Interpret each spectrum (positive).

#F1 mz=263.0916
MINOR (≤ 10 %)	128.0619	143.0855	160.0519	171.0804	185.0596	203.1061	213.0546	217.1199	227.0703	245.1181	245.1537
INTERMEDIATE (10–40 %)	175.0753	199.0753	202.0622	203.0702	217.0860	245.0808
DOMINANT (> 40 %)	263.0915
Composition C14H15O5+; not identified further. (p = 1.00). RT = 418 s.
Annotated peaks: 143.0855 = C11H11+ | 171.0804 = C12H11O+ | 175.0753 = C11H11O2+ | 185.0596 = C12H9O2+ | 199.0753 = C13H11O2+ | 202.0622 = C12H10O3+• | 203.0702 = C12H11O3+ | 213.0546 = C13H9O3+ | 217.0860 = C13H13O3+ | 227.0703 = C14H11O3+ | 245.0808 = C14H13O4+ | 263.0915 = C14H15O5+ precursor

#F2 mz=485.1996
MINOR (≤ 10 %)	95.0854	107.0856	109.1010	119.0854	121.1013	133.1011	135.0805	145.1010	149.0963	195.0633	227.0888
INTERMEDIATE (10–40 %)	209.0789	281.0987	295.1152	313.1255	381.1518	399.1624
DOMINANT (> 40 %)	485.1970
C21H34NaO11+; most likely C21H34O11 as [M+Na]+. No structure assigned. Likely class: Carboxylic acids and derivatives. (p = 0.95). RT = 472 s.
Candidates for C21H34O11 [M+Na]+, with the chance of each: COC(=O)CC(C)OC(=O)CC(C)OC(=O)CC(C)OC(=O)CC(C)OC(=O)CC(C)O (in silico) 0.13 | not listed 0.87
Annotated peaks: 95.0854 = C7H11+ | 107.0856 = C8H11+ | 109.1010 = C8H13+ | 119.0854 = C9H11+ | 133.1011 = C10H13+ | 135.0805 = C9H11O+ | 145.1010 = C11H13+ | 149.0963 = C10H13O+ | 195.0633 = C8H12NaO4+ | 209.0789 = C9H14NaO4+ | 227.0888 = C9H16NaO5+ | 281.0987 = C12H18NaO6+ | 295.1152 = C13H20NaO6+ | 313.1255 = C13H22NaO7+ | 381.1518 = C17H26NaO8+ | 399.1624 = C17H28NaO9+ | 485.1970 = C21H34NaO11+ precursor

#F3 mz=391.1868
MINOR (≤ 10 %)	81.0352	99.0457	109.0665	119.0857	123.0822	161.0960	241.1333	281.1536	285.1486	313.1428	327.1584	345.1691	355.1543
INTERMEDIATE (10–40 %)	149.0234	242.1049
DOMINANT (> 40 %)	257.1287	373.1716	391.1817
No confident match or formula. RT = 378 s

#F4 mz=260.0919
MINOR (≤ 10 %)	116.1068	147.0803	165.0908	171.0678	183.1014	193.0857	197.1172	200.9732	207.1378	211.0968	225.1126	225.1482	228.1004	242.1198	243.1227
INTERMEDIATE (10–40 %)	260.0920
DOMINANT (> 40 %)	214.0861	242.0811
C14H14NO4+; most likely C14H13NO4 as [M+H]+. No structure assigned. (p = 0.97). RT = 368 s.
Annotated peaks: 193.0857 = C11H13O3+ | 214.0861 = C13H12NO2+ | 242.0811 = C14H12NO3+ | 260.0920 = C14H14NO4+ precursor

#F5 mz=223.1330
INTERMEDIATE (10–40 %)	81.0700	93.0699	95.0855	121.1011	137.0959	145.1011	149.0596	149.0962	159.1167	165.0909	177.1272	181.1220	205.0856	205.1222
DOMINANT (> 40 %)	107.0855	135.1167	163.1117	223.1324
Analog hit: Terrecyclic Acid | C=C1C(=O)CC2C3CCC(C(=O)O)C12CC3(C)C | [M+H]+ | delta -26.0157 | -C2H2. So [M+H]+ of C13H18O3. Treat the relationship as a lead only. RT = 440 s.
Annotated peaks: 81.0700 = C6H9+ | 93.0699 = C7H9+ | 95.0855 = C7H11+ | 107.0855 = C8H11+ | 135.1167 = C10H15+ | 145.1011 = C11H13+ | 149.0596 = C9H9O2+ | 149.0962 = C10H13O+ | 159.1167 = C12H15+ | 163.1117 = C11H15O+ | 165.0909 = C10H13O2+ | 177.1272 = C12H17O+ | 181.1220 = C11H17O2+ | 205.1222 = C13H17O2+ | 223.1324 = C13H19O3+ precursor

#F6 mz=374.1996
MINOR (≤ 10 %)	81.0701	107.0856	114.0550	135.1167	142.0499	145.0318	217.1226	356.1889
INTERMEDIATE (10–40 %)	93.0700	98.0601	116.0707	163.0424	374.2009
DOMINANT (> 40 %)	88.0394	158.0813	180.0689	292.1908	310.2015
Ion formula probably C18H32NO5S+. (p = 0.87). RT = 448 s.
Annotated peaks: 81.0701 = C6H9+ | 88.0394 = C3H6NO2+ | 93.0700 = C7H9+ | 98.0601 = C5H8NO+ | 107.0856 = C8H11+ | 114.0550 = C5H8NO2+ | 116.0707 = C5H10NO2+ | 135.1167 = C10H15+ | 142.0499 = C6H8NO3+ | 145.0318 = C6H9O2S+ | 158.0813 = C7H12NO3+ | 163.0424 = C6H11O3S+ | 180.0689 = C6H14NO3S+ | 292.1908 = C17H26NO3+ | 310.2015 = C17H28NO4+ | 356.1889 = C18H30NO4S+ | 374.2009 = C18H32NO5S+ precursor

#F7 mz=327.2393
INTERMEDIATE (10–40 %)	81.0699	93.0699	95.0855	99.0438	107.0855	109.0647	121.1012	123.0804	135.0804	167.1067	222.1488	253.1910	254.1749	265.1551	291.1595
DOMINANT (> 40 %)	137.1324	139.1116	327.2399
C16H31N4O3+ fits the precursor and fragments; [M+H]+ of C16H30N4O3. Structure not assigned. RT = 373 s.
Annotated peaks: 81.0699 = C6H9+ | 93.0699 = C7H9+ | 95.0855 = C7H11+ | 99.0438 = C5H7O2+ | 107.0855 = C8H11+ | 109.0647 = C7H9O+ | 123.0804 = C8H11O+ | 135.0804 = C9H11O+ | 137.1324 = C10H17+ | 139.1116 = C9H15O+ | 167.1067 = C10H15O2+ | 222.1488 = C13H20NO2+ | 253.1910 = C14H25N2O2+ | 254.1749 = C14H24NO3+ | 327.2399 = C16H31N4O3+ precursor

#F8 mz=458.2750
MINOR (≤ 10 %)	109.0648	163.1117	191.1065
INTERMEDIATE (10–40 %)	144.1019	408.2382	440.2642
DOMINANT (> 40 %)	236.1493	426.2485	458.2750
Composition C23H40NO8+; not identified further. (p = 0.94). RT = 391 s.
Annotated peaks: 144.1019 = C7H14NO2+ | 191.1065 = C12H15O2+ | 236.1493 = C10H22NO5+ | 408.2382 = C22H34NO6+ | 426.2485 = C22H36NO7+ | 440.2642 = C23H38NO7+ | 458.2750 = C23H40NO8+ precursor

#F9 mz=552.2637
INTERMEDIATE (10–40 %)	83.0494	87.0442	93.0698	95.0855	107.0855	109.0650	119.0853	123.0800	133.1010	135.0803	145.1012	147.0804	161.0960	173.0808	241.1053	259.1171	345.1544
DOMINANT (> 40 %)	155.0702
C24H42NO13+; most likely C24H38O13 as [M+NH4]+. No structure assigned. Likely class: Carboxylic acids and derivatives. (p = 0.97). RT = 489 s.
Candidates for C24H38O13 [M+NH4]+, with the chance of each: CC(O)CC(=O)OC(C)CC(=O)OC(C)CC(=O)OC(C)CC(=O)OC(C)CC(=O)OC(C)CC(=O)O 0.50 | not listed 0.50
Annotated peaks: 83.0494 = C5H7O+ | 87.0442 = C4H7O2+ | 93.0698 = C7H9+ | 95.0855 = C7H11+ | 107.0855 = C8H11+ | 109.0650 = C7H9O+ | 119.0853 = C9H11+ | 123.0800 = C8H11O+ | 133.1010 = C10H13+ | 135.0803 = C9H11O+ | 145.1012 = C11H13+ | 147.0804 = C10H11O+ | 155.0702 = C8H11O3+ | 161.0960 = C11H13O+ | 173.0808 = C8H13O4+ | 259.1171 = C12H19O6+ | 345.1544 = C16H25O8+

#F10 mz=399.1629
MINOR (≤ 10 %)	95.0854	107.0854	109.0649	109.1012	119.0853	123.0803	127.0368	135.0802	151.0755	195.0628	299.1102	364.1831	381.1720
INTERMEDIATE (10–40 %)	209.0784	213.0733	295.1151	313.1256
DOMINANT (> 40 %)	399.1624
C17H28NaO9+; most likely C17H28O9 as [M+Na]+. No structure assigned. Likely class: Carboxylic acids and derivatives. (p = 0.97). RT = 414 s.
Candidates for C17H28O9 [M+Na]+, with the chance of each: COC(=O)CC(C)OC(=O)CC(C)OC(=O)CC(C)OC(=O)CC(C)O (in silico) 0.10 | not listed 0.90
Annotated peaks: 95.0854 = C7H11+ | 107.0854 = C8H11+ | 109.0649 = C7H9O+ | 109.1012 = C8H13+ | 119.0853 = C9H11+ | 123.0803 = C8H11O+ | 127.0368 = C4H8NaO3+ | 135.0802 = C9H11O+ | 151.0755 = C9H11O2+ | 195.0628 = C8H12NaO4+ | 209.0784 = C9H14NaO4+ | 213.0733 = C8H14NaO5+ | 295.1151 = C13H20NaO6+ | 299.1102 = C12H20NaO7+ | 313.1256 = C13H22NaO7+ | 399.1624 = C17H28NaO9+ precursor

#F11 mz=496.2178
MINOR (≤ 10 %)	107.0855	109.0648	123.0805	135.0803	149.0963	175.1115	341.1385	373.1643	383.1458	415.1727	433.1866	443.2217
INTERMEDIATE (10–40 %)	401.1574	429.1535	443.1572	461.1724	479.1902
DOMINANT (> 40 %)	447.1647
C24H34NO10+; most likely C24H30O10 as [M+NH4]+. No structure assigned. (p = 0.95). RT = 384 s.
Annotated peaks: 107.0855 = C8H11+ | 109.0648 = C7H9O+ | 123.0805 = C8H11O+ | 135.0803 = C9H11O+ | 149.0963 = C10H13O+ | 175.1115 = C12H15O+ | 373.1643 = C21H25O6+ | 429.1535 = C23H25O8+ | 433.1866 = C23H29O8+ | 447.1647 = C23H27O9+ | 479.1902 = C24H31O10+

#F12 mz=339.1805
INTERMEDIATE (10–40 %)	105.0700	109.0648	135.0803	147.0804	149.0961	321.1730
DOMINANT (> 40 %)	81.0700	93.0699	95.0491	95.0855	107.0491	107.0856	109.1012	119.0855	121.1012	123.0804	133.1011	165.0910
Ion formula probably C18H27O6+. (p = 0.90). RT = 461 s.
Annotated peaks: 81.0700 = C6H9+ | 93.0699 = C7H9+ | 95.0491 = C6H7O+ | 95.0855 = C7H11+ | 105.0700 = C8H9+ | 107.0491 = C7H7O+ | 107.0856 = C8H11+ | 109.0648 = C7H9O+ | 109.1012 = C8H13+ | 119.0855 = C9H11+ | 123.0804 = C8H11O+ | 133.1011 = C10H13+ | 135.0803 = C9H11O+ | 147.0804 = C10H11O+ | 149.0961 = C10H13O+ | 165.0910 = C10H13O2+

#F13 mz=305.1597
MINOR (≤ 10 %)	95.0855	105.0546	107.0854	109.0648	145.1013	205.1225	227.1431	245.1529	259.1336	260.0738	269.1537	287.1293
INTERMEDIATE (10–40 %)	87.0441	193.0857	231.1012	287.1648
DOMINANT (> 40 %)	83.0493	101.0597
C14H25O7+; most likely C14H24O7 as [M+H]+. No structure assigned. (p = 0.96). RT = 397 s.
Annotated peaks: 83.0493 = C5H7O+ | 87.0441 = C4H7O2+ | 95.0855 = C7H11+ | 101.0597 = C5H9O2+ | 105.0546 = C4H9O3+ | 107.0854 = C8H11+ | 109.0648 = C7H9O+ | 145.1013 = C11H13+ | 193.0857 = C11H13O3+ | 205.1225 = C13H17O2+

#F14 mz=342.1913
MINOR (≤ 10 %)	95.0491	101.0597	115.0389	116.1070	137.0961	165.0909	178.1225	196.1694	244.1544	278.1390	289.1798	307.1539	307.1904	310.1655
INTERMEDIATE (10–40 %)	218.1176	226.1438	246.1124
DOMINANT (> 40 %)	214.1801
Composition C17H28NO6+; not identified further. (p = 0.96). RT = 441 s.
Annotated peaks: 95.0491 = C6H7O+ | 101.0597 = C5H9O2+ | 115.0389 = C5H7O3+ | 165.0909 = C10H13O2+ | 178.1225 = C11H16NO+ | 196.1694 = C12H22NO+ | 214.1801 = C12H24NO2+ | 226.1438 = C12H20NO3+ | 244.1544 = C12H22NO4+ | 246.1124 = C14H16NO3+ | 278.1390 = C15H20NO4+ | 307.1539 = C17H23O5+ | 310.1655 = C16H24NO5+

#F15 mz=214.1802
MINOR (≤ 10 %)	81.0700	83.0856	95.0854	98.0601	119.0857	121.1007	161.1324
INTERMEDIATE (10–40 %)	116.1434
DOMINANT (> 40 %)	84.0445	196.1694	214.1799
C12H24NO2+; most likely C12H23NO2 as [M+H]+. No structure assigned. (p = 0.86). RT = 469 s.
Annotated peaks: 81.0700 = C6H9+ | 84.0445 = C4H6NO+ | 95.0854 = C7H11+ | 116.1434 = C7H18N+ | 161.1324 = C12H17+ | 196.1694 = C12H22NO+ | 214.1799 = C12H24NO2+ precursor

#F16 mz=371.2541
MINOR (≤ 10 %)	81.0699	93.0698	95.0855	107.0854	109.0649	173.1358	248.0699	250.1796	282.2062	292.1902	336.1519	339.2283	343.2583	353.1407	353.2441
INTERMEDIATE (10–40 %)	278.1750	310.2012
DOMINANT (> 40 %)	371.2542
Ion formula probably C19H35N2O5+. (p = 0.65). RT = 370 s.
Annotated peaks: 81.0699 = C6H9+ | 93.0698 = C7H9+ | 95.0855 = C7H11+ | 107.0854 = C8H11+ | 109.0649 = C7H9O+ | 250.1796 = C15H24NO2+ | 278.1750 = C16H24NO3+ | 282.2062 = C16H28NO3+ | 292.1902 = C17H26NO3+ | 310.2012 = C17H28NO4+ | 339.2283 = C18H31N2O4+ | 343.2583 = C18H35N2O4+ | 353.2441 = C19H33N2O4+ | 371.2542 = C19H35N2O5+ precursor

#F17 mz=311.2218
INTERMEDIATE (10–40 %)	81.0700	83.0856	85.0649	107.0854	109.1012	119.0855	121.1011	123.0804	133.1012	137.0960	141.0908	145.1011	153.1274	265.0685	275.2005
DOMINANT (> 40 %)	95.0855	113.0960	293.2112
Composition C18H31O4+; not identified further. (p = 1.00). RT = 436 s.
Annotated peaks: 81.0700 = C6H9+ | 83.0856 = C6H11+ | 85.0649 = C5H9O+ | 95.0855 = C7H11+ | 107.0854 = C8H11+ | 109.1012 = C8H13+ | 113.0960 = C7H13O+ | 119.0855 = C9H11+ | 123.0804 = C8H11O+ | 133.1012 = C10H13+ | 137.0960 = C9H13O+ | 141.0908 = C8H13O2+ | 145.1011 = C11H13+ | 153.1274 = C10H17O+ | 275.2005 = C18H27O2+ | 293.2112 = C18H29O3+

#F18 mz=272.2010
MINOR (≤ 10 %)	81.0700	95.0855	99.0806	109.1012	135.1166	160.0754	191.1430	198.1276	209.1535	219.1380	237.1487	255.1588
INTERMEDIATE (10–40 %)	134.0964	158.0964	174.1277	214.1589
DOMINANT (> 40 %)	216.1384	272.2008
C18H26NO+; most likely C18H25NO as [M+H]+. No structure assigned. (p = 0.88). RT = 474 s.
Annotated peaks: 81.0700 = C6H9+ | 95.0855 = C7H11+ | 99.0806 = C6H11O+ | 109.1012 = C8H13+ | 134.0964 = C9H12N+ | 135.1166 = C10H15+ | 158.0964 = C11H12N+ | 160.0754 = C10H10NO+ | 174.1277 = C12H16N+ | 191.1430 = C13H19O+ | 198.1276 = C14H16N+ | 214.1589 = C15H20N+ | 216.1384 = C14H18NO+ | 272.2008 = C18H26NO+ precursor

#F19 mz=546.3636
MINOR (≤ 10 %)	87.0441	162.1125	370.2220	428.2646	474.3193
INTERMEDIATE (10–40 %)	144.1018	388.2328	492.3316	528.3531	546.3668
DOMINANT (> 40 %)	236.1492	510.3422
C28H52NO9+; most likely C28H51NO9 as [M+H]+. No structure assigned. (p = 0.99). RT = 376 s.
Annotated peaks: 144.1018 = C7H14NO2+ | 236.1492 = C10H22NO5+ | 370.2220 = C19H32NO6+ | 388.2328 = C19H34NO7+ | 492.3316 = C28H46NO6+ | 510.3422 = C28H48NO7+ | 528.3531 = C28H50NO8+ | 546.3668 = C28H52NO9+ precursor

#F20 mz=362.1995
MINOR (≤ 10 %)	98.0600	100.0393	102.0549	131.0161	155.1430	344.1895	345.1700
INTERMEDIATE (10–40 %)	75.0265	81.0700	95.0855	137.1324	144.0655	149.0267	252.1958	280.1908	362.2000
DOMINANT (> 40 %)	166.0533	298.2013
Ion formula probably C17H32NO5S+. (p = 0.61). RT = 446 s.
Annotated peaks: 75.0265 = C3H7S+ | 81.0700 = C6H9+ | 95.0855 = C7H11+ | 98.0600 = C5H8NO+ | 102.0549 = C4H8NO2+ | 137.1324 = C10H17+ | 144.0655 = C6H10NO3+ | 149.0267 = C5H9O3S+ | 155.1430 = C10H19O+ | 166.0533 = C5H12NO3S+ | 252.1958 = C15H26NO2+ | 280.1908 = C16H26NO3+ | 298.2013 = C16H28NO4+ | 344.1895 = C17H30NO4S+ | 362.2000 = C17H32NO5S+ precursor

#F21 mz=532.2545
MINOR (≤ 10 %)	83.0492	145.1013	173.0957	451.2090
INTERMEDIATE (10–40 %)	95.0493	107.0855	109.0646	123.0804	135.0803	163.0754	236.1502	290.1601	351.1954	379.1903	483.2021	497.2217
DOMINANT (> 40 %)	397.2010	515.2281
Composition C28H38NO9+; not identified further. (p = 1.00). RT = 411 s.
Annotated peaks: 83.0492 = C5H7O+ | 95.0493 = C6H7O+ | 107.0855 = C8H11+ | 109.0646 = C7H9O+ | 123.0804 = C8H11O+ | 135.0803 = C9H11O+ | 145.1013 = C11H13+ | 163.0754 = C10H11O2+ | 173.0957 = C12H13O+ | 290.1601 = C13H24NO6+ | 351.1954 = C23H27O3+ | 379.1903 = C24H27O4+ | 397.2010 = C24H29O5+ | 483.2021 = C27H31O8+ | 515.2281 = C28H35O9+

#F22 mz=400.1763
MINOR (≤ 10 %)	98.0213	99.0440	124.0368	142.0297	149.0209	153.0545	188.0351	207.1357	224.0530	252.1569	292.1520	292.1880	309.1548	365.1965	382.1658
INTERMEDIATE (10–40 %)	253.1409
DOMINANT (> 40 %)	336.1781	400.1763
C17H31NNaO6S+; most likely C17H31NO6S as [M+Na]+. No structure assigned. (p = 0.97). RT = 427 s.
Annotated peaks: 98.0213 = C2H5NNaO2+ | 149.0209 = C6H6NaO3+ | 153.0545 = C8H9O3+ | 224.0530 = C8H11NNaO5+ | 252.1569 = C12H23NNaO3+ | 253.1409 = C12H22NaO4+ | 292.1520 = C14H23NNaO4+ | 336.1781 = C16H27NNaO5+ | 382.1658 = C17H29NNaO5S+ | 400.1763 = C17H31NNaO6S+ precursor

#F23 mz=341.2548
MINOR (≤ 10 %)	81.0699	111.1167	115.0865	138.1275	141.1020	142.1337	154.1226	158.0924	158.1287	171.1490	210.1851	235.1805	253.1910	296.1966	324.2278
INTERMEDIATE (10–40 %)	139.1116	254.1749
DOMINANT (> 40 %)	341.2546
C17H33N4O3+; most likely C17H32N4O3 as [M+H]+. No structure assigned. (p = 0.83). RT = 380 s.
Annotated peaks: 81.0699 = C6H9+ | 111.1167 = C8H15+ | 115.0865 = C5H11N2O+ | 138.1275 = C9H16N+ | 139.1116 = C9H15O+ | 141.1020 = C7H13N2O+ | 142.1337 = C7H16N3+ | 154.1226 = C9H16NO+ | 158.0924 = C6H12N3O2+ | 158.1287 = C7H16N3O+ | 210.1851 = C13H24NO+ | 235.1805 = C14H23N2O+ | 253.1910 = C14H25N2O2+ | 254.1749 = C14H24NO3+ | 296.1966 = C15H26N3O3+ | 324.2278 = C17H30N3O3+ | 341.2546 = C17H33N4O3+ precursor

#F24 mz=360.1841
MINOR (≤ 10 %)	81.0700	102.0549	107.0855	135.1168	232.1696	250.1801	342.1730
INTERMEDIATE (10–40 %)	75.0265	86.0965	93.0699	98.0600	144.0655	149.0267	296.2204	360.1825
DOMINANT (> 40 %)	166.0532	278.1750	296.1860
Composition C17H30NO5S+; not identified further. (p = 0.93). RT = 404 s.
Candidates for C17H29NO5S [M+H]+, with the chance of each: CCC=CCC1C(O)CCC1CC(=O)NC(CCS(C)=O)C(=O)O (in silico) 0.13 | not listed 0.87
Annotated peaks: 75.0265 = C3H7S+ | 81.0700 = C6H9+ | 86.0965 = C5H12N+ | 93.0699 = C7H9+ | 98.0600 = C5H8NO+ | 102.0549 = C4H8NO2+ | 107.0855 = C8H11+ | 135.1168 = C10H15+ | 144.0655 = C6H10NO3+ | 149.0267 = C5H9O3S+ | 166.0532 = C5H12NO3S+ | 232.1696 = C15H22NO+ | 250.1801 = C15H24NO2+ | 278.1750 = C16H24NO3+ | 296.1860 = C16H26NO4+ | 342.1730 = C17H28NO4S+ | 360.1825 = C17H30NO5S+ precursor

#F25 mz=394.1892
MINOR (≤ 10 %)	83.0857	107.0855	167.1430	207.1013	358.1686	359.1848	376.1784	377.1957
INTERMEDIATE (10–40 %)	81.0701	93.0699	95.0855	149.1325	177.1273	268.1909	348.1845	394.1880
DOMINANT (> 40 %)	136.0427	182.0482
C17H32NO7S+; most likely C17H31NO7S as [M+H]+. No structure assigned. (p = 0.95). RT = 473 s.
Annotated peaks: 81.0701 = C6H9+ | 83.0857 = C6H11+ | 93.0699 = C7H9+ | 95.0855 = C7H11+ | 107.0855 = C8H11+ | 136.0427 = C4H10NO2S+ | 149.1325 = C11H17+ | 167.1430 = C11H19O+ | 177.1273 = C12H17O+ | 182.0482 = C5H12NO4S+ | 207.1013 = C12H15O3+ | 268.1909 = C15H26NO3+ | 348.1845 = C16H30NO5S+ | 358.1686 = C17H28NO5S+ | 376.1784 = C17H30NO6S+ | 394.1880 = C17H32NO7S+ precursor

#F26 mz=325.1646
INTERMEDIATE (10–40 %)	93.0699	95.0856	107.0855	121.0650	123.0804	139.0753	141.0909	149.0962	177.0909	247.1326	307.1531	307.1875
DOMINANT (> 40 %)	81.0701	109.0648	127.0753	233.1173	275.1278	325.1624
C17H25O6+; most likely C17H24O6 as [M+H]+. No structure assigned. (p = 0.83). RT = 400 s.
Annotated peaks: 81.0701 = C6H9+ | 93.0699 = C7H9+ | 95.0856 = C7H11+ | 107.0855 = C8H11+ | 109.0648 = C7H9O+ | 121.0650 = C8H9O+ | 123.0804 = C8H11O+ | 127.0753 = C7H11O2+ | 139.0753 = C8H11O2+ | 141.0909 = C8H13O2+ | 149.0962 = C10H13O+ | 177.0909 = C11H13O2+ | 233.1173 = C14H17O3+ | 247.1326 = C15H19O3+ | 275.1278 = C16H19O4+ | 307.1531 = C17H23O5+ | 325.1624 = C17H25O6+ precursor

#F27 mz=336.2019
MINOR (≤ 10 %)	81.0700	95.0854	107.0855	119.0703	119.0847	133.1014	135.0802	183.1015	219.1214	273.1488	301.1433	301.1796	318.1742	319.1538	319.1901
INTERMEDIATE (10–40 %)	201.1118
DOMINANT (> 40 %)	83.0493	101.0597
C15H30NO7+; most likely C15H26O7 as [M+NH4]+. No structure assigned. (p = 0.95). RT = 443 s.
Annotated peaks: 83.0493 = C5H7O+ | 101.0597 = C5H9O2+ | 119.0703 = C5H11O3+ | 183.1015 = C10H15O3+ | 201.1118 = C10H17O4+

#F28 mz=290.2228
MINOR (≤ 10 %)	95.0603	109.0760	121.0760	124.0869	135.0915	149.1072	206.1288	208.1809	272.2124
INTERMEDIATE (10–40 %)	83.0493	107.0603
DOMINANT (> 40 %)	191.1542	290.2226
Formula C17H27N3O ([M+H]+), rings plus double bonds: 6. No structure assigned. RT = 391 s.
Annotated peaks: 83.0493 = C5H7O+ | 95.0603 = C5H7N2+ | 107.0603 = C6H7N2+ | 121.0760 = C7H9N2+ | 124.0869 = C6H10N3+ | 135.0915 = C8H11N2+ | 149.1072 = C9H13N2+ | 191.1542 = C12H19N2+ | 206.1288 = C11H16N3O+ | 208.1809 = C12H22N3+ | 290.2226 = C17H28N3O+ precursor

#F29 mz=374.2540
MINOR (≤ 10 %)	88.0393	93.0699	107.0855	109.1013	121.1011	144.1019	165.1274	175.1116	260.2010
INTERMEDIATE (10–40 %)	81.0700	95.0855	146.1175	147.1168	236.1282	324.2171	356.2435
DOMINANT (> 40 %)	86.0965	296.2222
C19H36NO6+; most likely C19H35NO6 as [M+H]+. No structure assigned. Likely class: Carboxylic acids and derivatives. (p = 0.93). RT = 468 s.
Annotated peaks: 81.0700 = C6H9+ | 86.0965 = C5H12N+ | 88.0393 = C3H6NO2+ | 93.0699 = C7H9+ | 95.0855 = C7H11+ | 107.0855 = C8H11+ | 109.1013 = C8H13+ | 144.1019 = C7H14NO2+ | 146.1175 = C7H16NO2+ | 147.1168 = C11H15+ | 165.1274 = C11H17O+ | 175.1116 = C12H15O+ | 260.2010 = C17H26NO+ | 296.2222 = C17H30NO3+ | 324.2171 = C18H30NO4+ | 356.2435 = C19H34NO5+

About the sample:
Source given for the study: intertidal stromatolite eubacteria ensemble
Mass spectrometer: Q Exactive
Study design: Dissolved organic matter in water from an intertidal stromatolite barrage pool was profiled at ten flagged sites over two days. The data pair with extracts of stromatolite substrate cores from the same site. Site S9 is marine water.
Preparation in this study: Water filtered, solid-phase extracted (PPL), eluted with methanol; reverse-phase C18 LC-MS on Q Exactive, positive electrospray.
Setting: stromatolite barrage pool
Extract: methanol (100%)
Method: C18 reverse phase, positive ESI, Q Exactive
Site: S2
Material: pool water (dissolved organic matter)
Dataset: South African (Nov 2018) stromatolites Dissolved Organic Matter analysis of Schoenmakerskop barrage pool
